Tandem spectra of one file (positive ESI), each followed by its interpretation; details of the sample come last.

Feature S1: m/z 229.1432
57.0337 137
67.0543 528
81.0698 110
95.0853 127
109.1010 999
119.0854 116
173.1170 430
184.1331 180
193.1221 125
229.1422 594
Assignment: Formula only (level 4): C12H20O4, [M+H]+. RT 3.4 min.
Peak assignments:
- 57.0337 C3H5O+
- 67.0543 C5H7+
- 81.0698 C6H9+
- 95.0853 C7H11+
- 109.1010 C8H13+
- 119.0854 C9H11+
- 173.1170 C9H17O3+ (loss of C3H4O)
- 193.1221 C12H17O2+ (loss of 2 H2O)
- 229.1422 C12H21O4+ precursor

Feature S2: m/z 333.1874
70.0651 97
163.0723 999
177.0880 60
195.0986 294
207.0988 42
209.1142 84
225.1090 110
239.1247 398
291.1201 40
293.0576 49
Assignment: Likely formula C12H24N6O5 ([M+H]+, ion C12H25N6O5+). Estimated probability 0.94. RT 3.8 min.
Peak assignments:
- 70.0651 C4H8N+
- 163.0723 C6H7N6+
- 177.0880 C7H9N6+
- 239.1247 C9H15N6O2+ (loss of C3H10O3)
Ranked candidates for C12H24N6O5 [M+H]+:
- COCN(COC)c1nc(NCO)nc(N(COC)COC)n1, p=47%
- COCNc1nc(N(CO)COC)nc(N(COC)COC)n1, p=30%
- not listed, p=23%

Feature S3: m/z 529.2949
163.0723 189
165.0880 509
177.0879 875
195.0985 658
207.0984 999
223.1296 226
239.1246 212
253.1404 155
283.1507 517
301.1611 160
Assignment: Unassigned. RT 3.8 min.

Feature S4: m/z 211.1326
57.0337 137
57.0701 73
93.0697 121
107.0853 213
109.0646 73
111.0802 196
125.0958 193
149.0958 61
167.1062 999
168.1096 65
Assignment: The ion is C12H19O3+. Estimated probability 1.00. RT 3.8 min.
Peak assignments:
- 57.0337 C3H5O+
- 57.0701 C4H9+
- 93.0697 C7H9+
- 107.0853 C8H11+
- 109.0646 C7H9O+
- 111.0802 C7H11O+
- 125.0958 C8H13O+ (loss of C4H6O2)
- 149.0958 C10H13O+ (loss of C2H6O2)
- 167.1062 C10H15O2+ (loss of C2H4O)

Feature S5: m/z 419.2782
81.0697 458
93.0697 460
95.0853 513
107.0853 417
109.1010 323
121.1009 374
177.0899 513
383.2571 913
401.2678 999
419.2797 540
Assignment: Likely formula C25H38O5 ([M+H]+, ion C25H39O5+). Estimated probability 0.86. RT 3.6 min.
Peak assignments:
- 81.0697 C6H9+
- 93.0697 C7H9+
- 95.0853 C7H11+
- 107.0853 C8H11+
- 109.1010 C8H13+
- 177.0899 C11H13O2+
- 383.2571 C25H35O3+ (loss of 2 H2O)
- 401.2678 C25H37O4+ (loss of H2O)
- 419.2797 C25H39O5+ precursor

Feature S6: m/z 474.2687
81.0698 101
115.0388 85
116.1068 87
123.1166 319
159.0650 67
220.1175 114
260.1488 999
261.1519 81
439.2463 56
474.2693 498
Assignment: Likely formula C23H39NO9 ([M+H]+, ion C23H40NO9+). Likely class: Carboxylic acids and derivatives. Estimated probability 0.92. RT 3.7 min.
Peak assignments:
- 81.0698 C6H9+
- 115.0388 C5H7O3+
- 116.1068 C6H14NO+
- 123.1166 C9H15+
- 159.0650 C7H11O4+
- 220.1175 C9H18NO5+
- 260.1488 C12H22NO5+
- 474.2693 C23H40NO9+ precursor
Ranked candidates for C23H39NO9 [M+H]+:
- COC(=O)CCC(=O)OCCOCCN1C(C)(C)CC(OC(=O)CCC(=O)OC)CC1(C)C (in silico), p=22%
- not listed, p=78%

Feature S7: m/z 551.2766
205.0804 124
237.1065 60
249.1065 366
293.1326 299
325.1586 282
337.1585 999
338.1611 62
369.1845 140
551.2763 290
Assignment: Unassigned. RT 3.8 min.

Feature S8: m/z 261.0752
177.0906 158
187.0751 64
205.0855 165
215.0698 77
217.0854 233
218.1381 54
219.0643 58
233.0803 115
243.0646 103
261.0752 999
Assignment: The ion is C14H13O5+. Estimated probability 0.99. RT 3.4 min.
Peak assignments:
- 177.0906 C11H13O2+ (loss of C3O3)
- 187.0751 C12H11O2+ (loss of C2H2O3)
- 205.0855 C12H13O3+ (loss of C2O2)
- 215.0698 C13H11O3+ (loss of CH2O2)
- 217.0854 C13H13O3+ (loss of CO2)
- 219.0643 C12H11O4+ (loss of C2H2O)
- 233.0803 C13H13O4+ (loss of CO)
- 243.0646 C14H11O4+ (loss of H2O)
- 261.0752 C14H13O5+ precursor

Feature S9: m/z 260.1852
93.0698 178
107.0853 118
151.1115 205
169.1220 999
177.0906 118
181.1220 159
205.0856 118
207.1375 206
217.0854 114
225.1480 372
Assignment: Likely formula C13H22O4 ([M+NH4]+, ion C13H26NO4+). Estimated probability 0.99. RT 3.9 min.
Peak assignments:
- 93.0698 C7H9+
- 107.0853 C8H11+
- 151.1115 C10H15O+
- 169.1220 C10H17O2+ (loss of C3H9NO2)
- 181.1220 C11H17O2+ (loss of C2H9NO2)
- 207.1375 C13H19O2+ (loss of 2 H2O + NH3)
- 225.1480 C13H21O3+ (loss of H2O + NH3)

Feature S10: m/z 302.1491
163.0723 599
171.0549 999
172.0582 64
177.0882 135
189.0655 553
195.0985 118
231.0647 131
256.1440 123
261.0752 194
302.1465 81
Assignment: Likely formula C16H19N3O3 ([M+H]+, ion C16H20N3O3+). Likely class: Carboxylic acids and derivatives. Estimated probability 0.94. RT 3.8 min.
Peak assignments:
- 171.0549 C10H7N2O+
- 189.0655 C10H9N2O2+
- 256.1440 C15H18N3O+ (loss of CH2O2)
- 302.1465 C16H20N3O3+ precursor

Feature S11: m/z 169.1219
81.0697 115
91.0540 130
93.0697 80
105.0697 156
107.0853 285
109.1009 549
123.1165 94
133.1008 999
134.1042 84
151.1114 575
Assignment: The ion is C10H17O2+. Likely class: Lactones. Estimated probability 1.00. RT 3.6 min.
Peak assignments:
- 81.0697 C6H9+ (loss of C4H8O2)
- 91.0540 C7H7+ (loss of C3H10O2)
- 93.0697 C7H9+ (loss of C3H8O2)
- 105.0697 C8H9+ (loss of C2H8O2)
- 107.0853 C8H11+ (loss of C2H6O2)
- 109.1009 C8H13+ (loss of C2H4O2)
- 123.1165 C9H15+ (loss of CH2O2)
- 133.1008 C10H13+ (loss of 2 H2O)
- 151.1114 C10H15O+ (loss of H2O)

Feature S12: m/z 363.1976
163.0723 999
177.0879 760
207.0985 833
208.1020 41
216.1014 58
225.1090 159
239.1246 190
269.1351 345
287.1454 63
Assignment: Likely formula C13H26N6O6 ([M+H]+, ion C13H27N6O6+). Likely class: Organonitrogen compounds. Estimated probability 0.94. RT 3.8 min.
Peak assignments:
- 163.0723 C6H7N6+
- 177.0879 C7H9N6+
- 269.1351 C10H17N6O3+ (loss of C3H10O3)
- 287.1454 C10H19N6O4+ (loss of C3H8O2)
Ranked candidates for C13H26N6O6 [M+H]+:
- COCN(CO)c1nc(N(CO)COC)nc(N(COC)COC)n1, p=46%
- COCN(COC)c1nc(N(CO)CO)nc(N(COC)COC)n1, p=23%
- not listed, p=31%

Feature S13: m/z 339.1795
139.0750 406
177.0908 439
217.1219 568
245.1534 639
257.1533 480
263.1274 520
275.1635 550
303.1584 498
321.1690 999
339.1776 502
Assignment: Unknown. RT 3.7 min.

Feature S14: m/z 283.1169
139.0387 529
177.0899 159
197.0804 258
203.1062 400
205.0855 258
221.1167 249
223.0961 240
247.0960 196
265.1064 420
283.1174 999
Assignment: Likely formula C14H18O6 ([M+H]+, ion C14H19O6+). Estimated probability 0.96. RT 3.7 min.
Peak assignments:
- 139.0387 C7H7O3+
- 177.0899 C11H13O2+
- 197.0804 C10H13O4+ (loss of C4H6O2)
- 203.1062 C13H15O2+ (loss of CH4O4)
- 205.0855 C12H13O3+ (loss of C2H6O3)
- 221.1167 C13H17O3+ (loss of CH2O3)
- 223.0961 C12H15O4+ (loss of C2H4O2)
- 247.0960 C14H15O4+ (loss of 2 H2O)
- 265.1064 C14H17O5+ (loss of H2O)
- 283.1174 C14H19O6+ precursor

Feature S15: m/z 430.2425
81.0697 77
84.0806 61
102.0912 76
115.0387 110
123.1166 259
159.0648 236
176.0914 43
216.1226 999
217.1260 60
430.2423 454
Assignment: The ion is C21H36NO8+. Likely class: Carboxylic acids and derivatives. Estimated probability 0.99. RT 3.4 min.
Peak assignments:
- 81.0697 C6H9+
- 84.0806 C5H10N+
- 102.0912 C5H12NO+
- 115.0387 C5H7O3+
- 123.1166 C9H15+
- 159.0648 C7H11O4+
- 176.0914 C7H14NO4+
- 216.1226 C10H18NO4+
- 430.2423 C21H36NO8+ precursor

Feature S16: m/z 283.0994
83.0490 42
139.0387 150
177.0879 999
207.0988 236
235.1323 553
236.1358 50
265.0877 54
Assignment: No confident match or formula. RT 3.9 min.

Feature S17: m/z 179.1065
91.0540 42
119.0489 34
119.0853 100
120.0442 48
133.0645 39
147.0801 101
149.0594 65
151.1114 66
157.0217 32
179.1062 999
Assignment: The ion is C11H15O2+. Estimated probability 1.00. RT 3.6 min.
Peak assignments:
- 91.0540 C7H7+ (loss of C4H8O2)
- 119.0489 C8H7O+ (loss of C3H8O)
- 119.0853 C9H11+ (loss of C2H4O2)
- 133.0645 C9H9O+ (loss of C2H6O)
- 147.0801 C10H11O+ (loss of CH4O)
- 149.0594 C9H9O2+ (loss of C2H6)
- 151.1114 C10H15O+ (loss of CO)
- 179.1062 C11H15O2+ precursor

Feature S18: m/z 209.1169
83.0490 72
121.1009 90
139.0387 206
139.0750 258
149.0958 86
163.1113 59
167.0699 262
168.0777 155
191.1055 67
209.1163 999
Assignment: The ion is C12H17O3+. Likely class: Pyrans. Estimated probability 1.00. RT 3.6 min.
Peak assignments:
- 83.0490 C5H7O+
- 139.0387 C7H7O3+ (loss of C5H10)
- 139.0750 C8H11O2+ (loss of C4H6O)
- 149.0958 C10H13O+ (loss of C2H4O2)
- 163.1113 C11H15O+ (loss of CH2O2)
- 167.0699 C9H11O3+ (loss of C3H6)
- 168.0777 C9H12O3+•
- 191.1055 C12H15O2+ (loss of H2O)
- 209.1163 C12H17O3+ precursor

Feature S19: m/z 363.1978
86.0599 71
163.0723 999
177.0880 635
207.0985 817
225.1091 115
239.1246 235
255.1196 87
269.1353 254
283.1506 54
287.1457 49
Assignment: Likely formula C13H26N6O6 ([M+H]+, ion C13H27N6O6+). Likely class: Organonitrogen compounds. Estimated probability 0.94. RT 3.4 min.
Peak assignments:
- 86.0599 C4H8NO+
- 163.0723 C6H7N6+
- 177.0880 C7H9N6+
- 269.1353 C10H17N6O3+ (loss of C3H10O3)
- 283.1506 C11H19N6O3+ (loss of C2H8O3)
- 287.1457 C10H19N6O4+ (loss of C3H8O2)
Ranked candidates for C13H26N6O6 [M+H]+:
- COCN(CO)c1nc(N(CO)COC)nc(N(COC)COC)n1, p=46%
- COCN(COC)c1nc(N(CO)CO)nc(N(COC)COC)n1, p=23%
- not listed, p=31%

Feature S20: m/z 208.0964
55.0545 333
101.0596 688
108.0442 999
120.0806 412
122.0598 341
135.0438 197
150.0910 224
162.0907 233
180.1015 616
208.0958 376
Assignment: The ion is C11H14NO3+. Estimated probability 0.99. RT 3.7 min.
Peak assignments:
- 55.0545 C4H7+
- 101.0596 C5H9O2+
- 108.0442 C6H6NO+
- 120.0806 C8H10N+ (loss of C3H4O3)
- 122.0598 C7H8NO+ (loss of C4H6O2)
- 135.0438 C8H7O2+ (loss of C3H7NO)
- 150.0910 C9H12NO+ (loss of C2H2O2)
- 162.0907 C10H12NO+ (loss of CH2O2)
- 180.1015 C10H14NO2+ (loss of CO)
- 208.0958 C11H14NO3+ precursor

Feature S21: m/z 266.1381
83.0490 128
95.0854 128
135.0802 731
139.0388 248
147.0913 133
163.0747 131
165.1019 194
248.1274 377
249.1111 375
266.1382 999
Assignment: The ion is C14H20NO4+. Estimated probability 1.00. RT 3.5 min.
Peak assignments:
- 83.0490 C5H7O+
- 95.0854 C7H11+
- 135.0802 C9H11O+
- 139.0388 C7H7O3+
- 163.0747 C10H11O2+
- 248.1274 C14H18NO3+ (loss of H2O)
- 249.1111 C14H17O4+ (loss of NH3)
- 266.1382 C14H20NO4+ precursor

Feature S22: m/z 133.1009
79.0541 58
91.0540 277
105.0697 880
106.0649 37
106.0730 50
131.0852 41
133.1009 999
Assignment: The ion is C10H13+. Estimated probability 1.00. RT 3.6 min.
Peak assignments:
- 79.0541 C6H7+ (loss of C4H6)
- 91.0540 C7H7+ (loss of C3H6)
- 105.0697 C8H9+ (loss of C2H4)
- 133.1009 C10H13+ precursor

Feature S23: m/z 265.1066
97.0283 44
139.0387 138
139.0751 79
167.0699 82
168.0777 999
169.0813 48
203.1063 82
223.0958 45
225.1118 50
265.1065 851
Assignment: The ion is C14H17O5+. Likely class: Pyrans. Estimated probability 0.99. RT 3.7 min.
Peak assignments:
- 97.0283 C5H5O2+
- 139.0387 C7H7O3+
- 139.0751 C8H11O2+
- 167.0699 C9H11O3+ (loss of C5H6O2)
- 168.0777 C9H12O3+•
- 203.1063 C13H15O2+ (loss of CH2O3)
- 223.0958 C12H15O4+ (loss of C2H2O)
- 265.1065 C14H17O5+ precursor

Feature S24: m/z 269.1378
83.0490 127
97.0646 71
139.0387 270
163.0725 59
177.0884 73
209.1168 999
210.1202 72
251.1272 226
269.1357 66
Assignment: The ion is C14H21O5+. Estimated probability 1.00. RT 3.4 min.
Peak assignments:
- 83.0490 C5H7O+
- 97.0646 C6H9O+
- 139.0387 C7H7O3+
- 209.1168 C12H17O3+ (loss of C2H4O2)
- 251.1272 C14H19O4+ (loss of H2O)
- 269.1357 C14H21O5+ precursor

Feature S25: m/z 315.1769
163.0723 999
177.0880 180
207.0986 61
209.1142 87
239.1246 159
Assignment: The ion is C12H23N6O4+. This ion alone may not settle the call. Estimated probability 0.95. RT 3.7 min.
Peak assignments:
- 163.0723 C6H7N6+
- 209.1142 C8H13N6O+
- 239.1246 C9H15N6O2+ (loss of C3H8O2)

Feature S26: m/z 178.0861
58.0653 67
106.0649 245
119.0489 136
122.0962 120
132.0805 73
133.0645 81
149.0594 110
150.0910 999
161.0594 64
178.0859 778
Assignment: The ion is C10H12NO2+. Estimated probability 1.00. RT 3.5 min.
Peak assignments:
- 58.0653 C3H8N+
- 106.0649 C7H8N+ (loss of C3H4O2)
- 119.0489 C8H7O+ (loss of C2H5NO)
- 122.0962 C8H12N+ (loss of C2O2)
- 132.0805 C9H10N+ (loss of CH2O2)
- 133.0645 C9H9O+ (loss of CH3NO)
- 149.0594 C9H9O2+ (loss of CH3N)
- 150.0910 C9H12NO+ (loss of CO)
- 161.0594 C10H9O2+ (loss of NH3)
- 178.0859 C10H12NO2+ precursor

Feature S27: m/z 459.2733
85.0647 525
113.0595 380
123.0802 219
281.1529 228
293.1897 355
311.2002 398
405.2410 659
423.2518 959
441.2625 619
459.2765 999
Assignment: No annotation. RT 3.8 min.

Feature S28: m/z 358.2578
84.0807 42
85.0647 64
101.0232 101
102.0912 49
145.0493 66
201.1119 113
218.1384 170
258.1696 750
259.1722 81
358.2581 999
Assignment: Likely formula C19H35NO5 ([M+H]+, ion C19H36NO5+). Estimated probability 0.98. RT 3.7 min.
Peak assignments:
- 84.0807 C5H10N+
- 85.0647 C5H9O+
- 101.0232 C4H5O3+
- 102.0912 C5H12NO+
- 145.0493 C6H9O4+
- 201.1119 C10H17O4+
- 218.1384 C10H20NO4+
- 258.1696 C13H24NO4+
- 358.2581 C19H36NO5+ precursor
Ranked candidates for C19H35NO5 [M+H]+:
- CCCCOC(=O)CCC(=O)OCCN1C(C)(C)CC(O)CC1(C)C (in silico), p=20%
- CC(C)COC(=O)CCC(=O)OCCN1C(C)(C)CC(O)CC1(C)C (in silico), p=3%
- not listed, p=77%

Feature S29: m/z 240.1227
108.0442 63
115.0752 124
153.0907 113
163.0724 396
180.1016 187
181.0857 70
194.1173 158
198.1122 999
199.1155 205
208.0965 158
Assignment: Likely formula C12H17NO4 ([M+H]+, ion C12H18NO4+). Estimated probability 0.94. RT 3.7 min.
Peak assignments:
- 108.0442 C6H6NO+
- 115.0752 C6H11O2+
- 153.0907 C9H13O2+ (loss of C3H5NO2)
- 180.1016 C10H14NO2+ (loss of C2H4O2)
- 181.0857 C10H13O3+ (loss of C2H5NO)
- 194.1173 C11H16NO2+ (loss of CH2O2)
- 198.1122 C10H16NO3+ (loss of C2H2O)
- 208.0965 C11H14NO3+ (loss of CH4O)

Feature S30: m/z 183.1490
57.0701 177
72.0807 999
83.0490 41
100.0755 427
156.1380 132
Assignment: The ion is C10H19N2O+. Estimated probability 1.00. RT 3.5 min.
Peak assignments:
- 57.0701 C4H9+
- 72.0807 C4H10N+
- 83.0490 C5H7O+
- 100.0755 C5H10NO+ (loss of C5H9N)
- 156.1380 C9H18NO+ (loss of HCN)

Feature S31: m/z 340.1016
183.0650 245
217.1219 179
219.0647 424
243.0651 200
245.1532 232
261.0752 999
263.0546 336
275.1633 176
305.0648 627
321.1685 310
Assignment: Likely formula C15H14O8 ([M+NH4]+, ion C15H18NO8+). Estimated probability 0.98. RT 3.6 min.
Peak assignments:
- 183.0650 C9H11O4+
- 219.0647 C12H11O4+
- 243.0651 C14H11O4+ (loss of CH7NO4)
- 261.0752 C14H13O5+ (loss of CH5NO3)
- 263.0546 C13H11O6+ (loss of C2H7NO2)
- 305.0648 C15H13O7+ (loss of H2O + NH3)

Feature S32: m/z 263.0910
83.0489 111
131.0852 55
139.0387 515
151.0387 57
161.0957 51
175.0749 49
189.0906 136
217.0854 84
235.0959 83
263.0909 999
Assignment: The ion is C14H15O5+. Estimated probability 1.00. RT 3.8 min.
Peak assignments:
- 83.0489 C5H7O+
- 131.0852 C10H11+
- 139.0387 C7H7O3+
- 151.0387 C8H7O3+
- 161.0957 C11H13O+
- 175.0749 C11H11O2+ (loss of C3H4O3)
- 189.0906 C12H13O2+ (loss of C2H2O3)
- 217.0854 C13H13O3+ (loss of CH2O2)
- 235.0959 C13H15O4+ (loss of CO)
- 263.0909 C14H15O5+ precursor

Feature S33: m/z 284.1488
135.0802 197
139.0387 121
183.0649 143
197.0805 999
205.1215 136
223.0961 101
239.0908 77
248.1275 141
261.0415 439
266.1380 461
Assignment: The ion is C14H22NO5+. Estimated probability 0.99. RT 3.5 min.
Peak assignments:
- 135.0802 C9H11O+
- 139.0387 C7H7O3+
- 183.0649 C9H11O4+
- 197.0805 C10H13O4+ (loss of C4H9NO)
- 205.1215 C13H17O2+ (loss of CH5NO3)
- 223.0961 C12H15O4+ (loss of C2H7NO)
- 239.0908 C12H15O5+ (loss of C2H7N)
- 248.1275 C14H18NO3+ (loss of 2 H2O)
- 266.1380 C14H20NO4+ (loss of H2O)

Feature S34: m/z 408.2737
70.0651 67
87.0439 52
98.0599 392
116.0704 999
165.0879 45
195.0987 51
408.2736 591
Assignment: Ion formula probably C23H38NO5+. Estimated probability 0.88. RT 3.5 min.
Peak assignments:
- 70.0651 C4H8N+
- 87.0439 C4H7O2+
- 98.0599 C5H8NO+
- 116.0704 C5H10NO2+
- 408.2736 C23H38NO5+ precursor

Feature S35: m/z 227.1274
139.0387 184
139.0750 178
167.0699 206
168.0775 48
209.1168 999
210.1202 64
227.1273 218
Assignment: The ion is C12H19O4+. Likely class: Pyrans. Estimated probability 1.00. RT 3.6 min.
Peak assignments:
- 139.0387 C7H7O3+ (loss of C5H12O)
- 139.0750 C8H11O2+ (loss of C4H8O2)
- 167.0699 C9H11O3+ (loss of C3H8O)
- 209.1168 C12H17O3+ (loss of H2O)
- 227.1273 C12H19O4+ precursor

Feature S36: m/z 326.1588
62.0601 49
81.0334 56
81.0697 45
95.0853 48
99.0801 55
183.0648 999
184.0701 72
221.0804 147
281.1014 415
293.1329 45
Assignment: The ion is C16H24NO6+. Estimated probability 0.98. RT 3.4 min.
Peak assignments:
- 62.0601 C2H8NO+
- 81.0334 C5H5O+
- 81.0697 C6H9+
- 95.0853 C7H11+
- 99.0801 C6H11O+
- 183.0648 C9H11O4+
- 221.0804 C12H13O4+
- 281.1014 C14H17O6+ (loss of C2H7N)

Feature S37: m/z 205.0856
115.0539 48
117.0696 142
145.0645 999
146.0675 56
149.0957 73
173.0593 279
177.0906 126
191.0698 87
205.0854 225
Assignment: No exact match. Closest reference: Sinapyl alcohol, COc1cc(C=CCO)cc(OC)c1O ([M+H-H2O]+ 193.0859), shifted by +12.0000 (+C). That gives C12H13O3+. The formula is firmer than the structure. RT 3.7 min.
Peak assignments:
- 115.0539 C9H7+ (loss of C3H6O3)
- 117.0696 C9H9+ (loss of C3H4O3)
- 145.0645 C10H9O+ (loss of C2H4O2)
- 173.0593 C11H9O2+ (loss of CH4O)
- 177.0906 C11H13O2+ (loss of CO)
- 205.0854 C12H13O3+ precursor

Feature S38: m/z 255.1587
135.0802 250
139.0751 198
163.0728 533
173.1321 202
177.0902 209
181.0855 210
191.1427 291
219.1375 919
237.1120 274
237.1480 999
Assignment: Likely formula C14H22O4 ([M+H]+, ion C14H23O4+). Estimated probability 0.97. RT 3.4 min.
Peak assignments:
- 135.0802 C9H11O+
- 139.0751 C8H11O2+
- 173.1321 C13H17+ (loss of CH6O4)
- 177.0902 C11H13O2+ (loss of C3H10O2)
- 181.0855 C10H13O3+ (loss of C4H10O)
- 191.1427 C13H19O+ (loss of CH2O2 + H2O)
- 219.1375 C14H19O2+ (loss of 2 H2O)
- 237.1480 C14H21O3+ (loss of H2O)

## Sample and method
Organism: Alternaria
Instrument: Q Exactive
Sample: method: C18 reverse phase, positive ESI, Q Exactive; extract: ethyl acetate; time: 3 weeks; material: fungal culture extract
Dataset: Chemical and Genetic Fungal Diversity
Tags: LCMS, ALTERNARIA
